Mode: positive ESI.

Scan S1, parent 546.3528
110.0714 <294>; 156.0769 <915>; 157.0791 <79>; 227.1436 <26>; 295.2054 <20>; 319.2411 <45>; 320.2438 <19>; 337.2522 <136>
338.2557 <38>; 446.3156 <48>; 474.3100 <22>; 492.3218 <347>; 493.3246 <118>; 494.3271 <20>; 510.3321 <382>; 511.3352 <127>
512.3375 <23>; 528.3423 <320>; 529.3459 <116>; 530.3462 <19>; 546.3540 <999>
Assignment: His-CA, C30H47N3O6, [M+H]+, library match (level 2). SMILES CC(CCC(=O)NC(Cc1c[nH]cn1)C(=O)O)C1CCC2C3C(O)CC4CC(O)CCC4(C)C3CC(O)C12C. It comes off at 336 s.
Fragment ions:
- 546.3540 = C30H48N3O6+ precursor
- 528.3423 = C30H46N3O5+ (H2O lost)
- 510.3321 = C30H44N3O4+ (2 H2O lost)
- 492.3218 = C30H42N3O3+ (3 H2O lost)
- 474.3100 = C30H40N3O2+ (H8O4 lost)
- 446.3156 = C29H40N3O+
- 337.2522 = C24H33O+
- 319.2411 = C24H31+
- 295.2054 = C21H27O+
- 227.1436 = C16H19O+
- 156.0769 = C6H10N3O2+ (piece *NC(Cc1c[nH]cn1)C(=O)O)
- 110.0714 = C5H8N3+ histidine immonium

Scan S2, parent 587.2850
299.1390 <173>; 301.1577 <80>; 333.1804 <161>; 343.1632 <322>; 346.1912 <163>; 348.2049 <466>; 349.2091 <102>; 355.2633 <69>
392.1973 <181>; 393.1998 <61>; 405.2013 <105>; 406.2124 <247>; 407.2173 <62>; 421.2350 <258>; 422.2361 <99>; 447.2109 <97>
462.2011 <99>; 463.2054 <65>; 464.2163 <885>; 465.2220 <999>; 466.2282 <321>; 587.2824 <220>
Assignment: Ion C33H39N4O6+, likely [M+H]+ of C33H38N4O6; structure open. Likely class: Tetrapyrroles and derivatives. Confidence 0.98. It comes off at 368 s.
Candidates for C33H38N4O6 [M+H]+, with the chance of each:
- 22% C=CC1=C(C)C(Cc2[nH]c(C=c3[nH]c(=CC4=NC(=O)C(C)C4=CC)c(C)c3CCC(=O)O)c(CCC(=O)O)c2C)NC1=O
- 78% other
Fragment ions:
- 587.2824 = C33H39N4O6+ precursor
- 465.2220 = C26H31N3O5+•
- 464.2163 = C26H30N3O5+
- 462.2011 = C26H28N3O5+
- 406.2124 = C24H28N3O3+
- 405.2013 = C21H29N2O6+
- 392.1973 = C23H26N3O3+
- 348.2049 = C22H26N3O+
- 346.1912 = C22H24N3O+
- 343.1632 = C19H23N2O4+
- 333.1804 = C18H25N2O4+
- 301.1577 = C22H21O+
- 299.1390 = C17H19N2O3+

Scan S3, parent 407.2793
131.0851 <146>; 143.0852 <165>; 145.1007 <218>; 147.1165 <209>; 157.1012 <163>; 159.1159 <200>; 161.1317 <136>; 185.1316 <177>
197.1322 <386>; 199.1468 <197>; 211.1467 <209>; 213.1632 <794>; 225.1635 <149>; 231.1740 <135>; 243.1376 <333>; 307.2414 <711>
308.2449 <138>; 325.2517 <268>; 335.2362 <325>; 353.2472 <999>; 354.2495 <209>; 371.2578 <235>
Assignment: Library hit: 3-alpha-7-beta-12-keto; C24H38O5; [M+H]+; CC(CCC(=O)O)C1CCC2C3C(O)CC4CC(O)CCC4(C)C3CC(=O)C12C. Belongs to Lipids and lipid-like molecules > Steroids and steroid derivatives. It comes off at 346 s.
Fragment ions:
- 371.2578 = C24H35O3+ (2 H2O lost)
- 353.2472 = C24H33O2+ (3 H2O lost)
- 335.2362 = C24H31O+ (H8O4 lost)
- 325.2517 = C23H33O+ (CH6O4 lost)
- 307.2414 = C23H31+
- 231.1740 = C16H23O+
- 213.1632 = C16H21+
- 211.1467 = C16H19+
- 199.1468 = C15H19+
- 197.1322 = C15H17+
- 185.1316 = C14H17+
- 161.1317 = C12H17+
- 159.1159 = C12H15+
- 157.1012 = C12H13+
- 147.1165 = C11H15+
- 145.1007 = C11H13+
- 143.0852 = C11H11+
- 131.0851 = C10H11+

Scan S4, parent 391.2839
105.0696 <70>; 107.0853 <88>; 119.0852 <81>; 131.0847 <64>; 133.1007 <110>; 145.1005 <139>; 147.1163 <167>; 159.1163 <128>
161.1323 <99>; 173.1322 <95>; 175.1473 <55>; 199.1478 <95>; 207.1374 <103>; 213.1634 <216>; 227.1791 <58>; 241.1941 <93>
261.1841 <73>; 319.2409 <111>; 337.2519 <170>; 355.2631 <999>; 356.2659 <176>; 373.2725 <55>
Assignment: Ion formula C24H39O4+; adduct and structure open. Likely class: Steroids and steroid derivatives. Confidence 1.00. It comes off at 363 s.
Fragment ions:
- 373.2725 = C24H37O3+ (H2O lost)
- 355.2631 = C24H35O2+ (2 H2O lost)
- 337.2519 = C24H33O+ (3 H2O lost)
- 319.2409 = C24H31+ (H8O4 lost)
- 261.1841 = C17H25O2+
- 241.1941 = C18H25+
- 227.1791 = C17H23+
- 213.1634 = C16H21+
- 207.1374 = C13H19O2+
- 199.1478 = C15H19+
- 175.1473 = C13H19+
- 173.1322 = C13H17+
- 161.1323 = C12H17+
- 159.1163 = C12H15+
- 147.1163 = C11H15+
- 145.1005 = C11H13+
- 133.1007 = C10H13+
- 131.0847 = C10H11+
- 119.0852 = C9H11+
- 107.0853 = C8H11+
- 105.0696 = C8H9+

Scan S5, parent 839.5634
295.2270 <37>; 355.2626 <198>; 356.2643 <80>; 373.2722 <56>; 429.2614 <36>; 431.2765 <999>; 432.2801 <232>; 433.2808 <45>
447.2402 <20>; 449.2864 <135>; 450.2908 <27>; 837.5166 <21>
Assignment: Ion formula C48H80NaO10+; adduct and structure open. Likely class: Steroids and steroid derivatives. Confidence 1.00. It comes off at 367 s.

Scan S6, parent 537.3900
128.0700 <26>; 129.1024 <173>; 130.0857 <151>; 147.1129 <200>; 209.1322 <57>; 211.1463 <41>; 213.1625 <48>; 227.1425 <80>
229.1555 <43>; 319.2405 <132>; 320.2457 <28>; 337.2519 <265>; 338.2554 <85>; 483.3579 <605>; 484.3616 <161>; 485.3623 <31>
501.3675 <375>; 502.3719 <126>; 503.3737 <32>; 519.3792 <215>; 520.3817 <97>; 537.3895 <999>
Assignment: Level 2: Lys-CA | C30H52N2O6 | [M+H]+ | CC(CCC(=O)NC(CCCCN)C(=O)O)C1CCC2C3C(O)CC4CC(O)CCC4(C)C3CC(O)C12C Stereochemistry is not determined. It comes off at 338 s.
Fragment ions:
- 537.3895 = C30H53N2O6+ precursor
- 519.3792 = C30H51N2O5+ (H2O lost)
- 501.3675 = C30H49N2O4+ (2 H2O lost)
- 483.3579 = C30H47N2O3+ (3 H2O lost)
- 229.1555 = C11H21N2O3+ (piece *C(C)CCC(=O)NC(CCCCN)C(=O)O)
- 227.1425 = C16H19O+
- 213.1625 = C16H21+
- 211.1463 = C16H19+
- 209.1322 = C16H17+
- 147.1129 = C6H15N2O2+ (piece *NC(CCCCN)C(=O)O)
- 130.0857 = C6H12NO2+ (piece *C(CCCCN)C(=O)O)
- 129.1024 = C6H13N2O+
- 128.0700 = C6H10NO2+

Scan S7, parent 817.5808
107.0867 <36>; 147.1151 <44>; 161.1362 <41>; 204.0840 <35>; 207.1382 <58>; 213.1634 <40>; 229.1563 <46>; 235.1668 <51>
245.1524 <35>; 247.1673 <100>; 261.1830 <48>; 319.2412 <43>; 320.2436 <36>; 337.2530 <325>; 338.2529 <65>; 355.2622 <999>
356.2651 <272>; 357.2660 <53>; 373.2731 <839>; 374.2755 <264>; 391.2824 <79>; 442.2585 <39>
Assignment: Ion formula C48H81O10+; adduct and structure open. Likely class: Steroids and steroid derivatives. Confidence 1.00. It comes off at 334 s.
Candidates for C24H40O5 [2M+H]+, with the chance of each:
- 30% cholic acid, CC(CCC(=O)O)C1CCC2C3C(O)CC4CC(O)CCC4(C)C3CC(O)C12C
- 70% other
Fragment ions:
- 391.2824 = C24H39O4+
- 373.2731 = C24H37O3+
- 355.2622 = C24H35O2+
- 337.2530 = C24H33O+
- 319.2412 = C24H31+
- 261.1830 = C17H25O2+
- 247.1673 = C16H23O2+
- 207.1382 = C13H19O2+

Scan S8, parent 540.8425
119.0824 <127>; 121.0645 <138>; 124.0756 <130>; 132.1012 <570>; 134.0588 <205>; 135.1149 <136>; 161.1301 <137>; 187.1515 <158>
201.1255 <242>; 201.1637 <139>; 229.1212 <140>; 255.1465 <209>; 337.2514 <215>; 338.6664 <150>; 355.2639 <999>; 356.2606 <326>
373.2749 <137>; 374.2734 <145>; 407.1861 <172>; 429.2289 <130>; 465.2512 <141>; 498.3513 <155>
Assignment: No annotation. It comes off at 361 s.

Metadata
The study covers: Homo sapiens, Rattus norvegicus
Acquired on: maXis
Preparation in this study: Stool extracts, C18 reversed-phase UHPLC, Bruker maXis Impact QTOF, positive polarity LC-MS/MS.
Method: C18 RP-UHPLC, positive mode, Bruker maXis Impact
Material: stool
Data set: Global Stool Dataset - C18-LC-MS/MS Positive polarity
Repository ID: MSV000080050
